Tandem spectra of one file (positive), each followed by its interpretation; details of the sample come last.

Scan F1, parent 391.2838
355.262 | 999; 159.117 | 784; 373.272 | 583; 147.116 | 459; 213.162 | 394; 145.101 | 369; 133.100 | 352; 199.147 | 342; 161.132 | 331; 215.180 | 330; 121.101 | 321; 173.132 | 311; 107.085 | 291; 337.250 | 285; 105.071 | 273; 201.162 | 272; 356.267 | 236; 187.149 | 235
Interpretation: C24H39O4+; most likely C24H38O4 as [M+H]+. No structure assigned. (p = 0.79). RT = 345 s.
Candidates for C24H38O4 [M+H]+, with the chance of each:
  0.09 CC(CCC(=O)O)C1CCC2C3CC(=O)C4CC(O)CCC4(C)C3CCC12C
  0.05 3beta,7beta-Dihydroxychol-5-en-24-oic Acid, CC(CCC(=O)O)C1CCC2C3C(O)C=C4CC(O)CCC4(C)C3CCC12C
  0.86 none of these
Annotated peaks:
  373.272 C24H37O3+
  355.262 C24H35O2+
  337.250 C24H33O+
  215.180 C16H23+
  213.162 C16H21+
  201.162 C15H21+
  199.147 C15H19+
  187.149 C14H19+
  173.132 C13H17+
  161.132 C12H17+
  159.117 C12H15+
  147.116 C11H15+
  145.101 C11H13+
  133.100 C10H13+
  121.101 C9H13+
  107.085 C8H11+
  105.071 C8H9+

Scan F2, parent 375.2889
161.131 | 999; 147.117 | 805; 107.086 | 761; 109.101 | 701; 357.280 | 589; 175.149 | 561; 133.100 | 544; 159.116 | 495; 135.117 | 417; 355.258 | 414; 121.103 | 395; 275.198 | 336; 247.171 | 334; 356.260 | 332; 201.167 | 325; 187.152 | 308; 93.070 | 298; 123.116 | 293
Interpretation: The ion is C24H39O3+. Class: Steroids and steroid derivatives. (p = 1.00). RT = 346 s.
Annotated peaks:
  357.280 C24H37O2+
  275.198 C18H27O2+
  175.149 C13H19+
  161.131 C12H17+
  159.116 C12H15+
  147.117 C11H15+
  135.117 C10H15+
  133.100 C10H13+
  123.116 C9H15+
  109.101 C8H13+
  107.086 C8H11+
  93.070 C7H9+

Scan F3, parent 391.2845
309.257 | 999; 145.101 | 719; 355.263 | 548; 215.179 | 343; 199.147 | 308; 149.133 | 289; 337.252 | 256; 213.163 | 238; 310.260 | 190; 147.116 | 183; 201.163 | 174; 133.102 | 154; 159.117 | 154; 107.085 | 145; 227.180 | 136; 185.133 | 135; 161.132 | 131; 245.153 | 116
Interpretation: Level 2: 12-Ketolithocholic acid | C24H38O4 | [M+H]+ | C1CC2C(CC(=O)C3(C)C(C(C)CCC(=O)O)CCC23)C2(C)CCC(O)CC12 No standard was run, so an isomer is possible. RT = 357 s.
Annotated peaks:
  355.263 C24H35O2+
  337.252 C24H33O+
  309.257 C23H33+
  245.153 C16H21O2+
  227.180 C17H23+
  215.179 C16H23+
  213.163 C16H21+
  201.163 C15H21+
  199.147 C15H19+
  185.133 C14H17+
  161.132 C12H17+
  159.117 C12H15+
  149.133 C11H17+
  147.116 C11H15+
  145.101 C11H13+
  107.085 C8H11+

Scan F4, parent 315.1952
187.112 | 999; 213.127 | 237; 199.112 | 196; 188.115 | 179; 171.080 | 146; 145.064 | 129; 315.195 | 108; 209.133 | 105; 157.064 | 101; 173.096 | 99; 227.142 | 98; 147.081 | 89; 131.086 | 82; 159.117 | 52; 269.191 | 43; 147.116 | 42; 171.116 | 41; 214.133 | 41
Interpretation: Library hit: 1,4a-dimethyl-9-oxo-7-propan-2-yl-3,4,10,10a-tetrahydro-2H-phenanthrene-1-carboxylic acid; C20H26O3; [M+H]+; CC(C)c1ccc2c(c1)C(=O)CC1C(C)(C(=O)O)CCCC21C. RT = 395 s.
Annotated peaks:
  315.195 precursor
  269.191 C19H25O+
  227.142 C16H19O+
  213.127 C15H17O+
  209.133 C16H17+
  199.112 C14H15O+
  187.112 C13H15O+
  173.096 C12H13O+
  171.116 C13H15+
  171.080 C12H11O+
  159.117 C12H15+
  157.064 C11H9O+
  147.116 C11H15+
  147.081 C10H11O+
  145.064 C10H9O+
  131.086 C10H11+

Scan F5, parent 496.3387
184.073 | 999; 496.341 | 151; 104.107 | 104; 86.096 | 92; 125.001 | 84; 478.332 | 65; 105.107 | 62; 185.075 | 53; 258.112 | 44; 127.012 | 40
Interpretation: Level 3: LPC 16:0 | C24H50NO7P | [M+H]+. Branching and the place of the chain on the backbone are not determined. RT = 401 s.
Annotated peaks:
  496.341 precursor
  478.332 C24H49NO6P+
  184.073 C5H15NO4P+
  104.107 C5H14NO+
  86.096 C5H12N+

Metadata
The study covers: Homo sapiens, Rattus norvegicus
Instrument: maXis
Preparation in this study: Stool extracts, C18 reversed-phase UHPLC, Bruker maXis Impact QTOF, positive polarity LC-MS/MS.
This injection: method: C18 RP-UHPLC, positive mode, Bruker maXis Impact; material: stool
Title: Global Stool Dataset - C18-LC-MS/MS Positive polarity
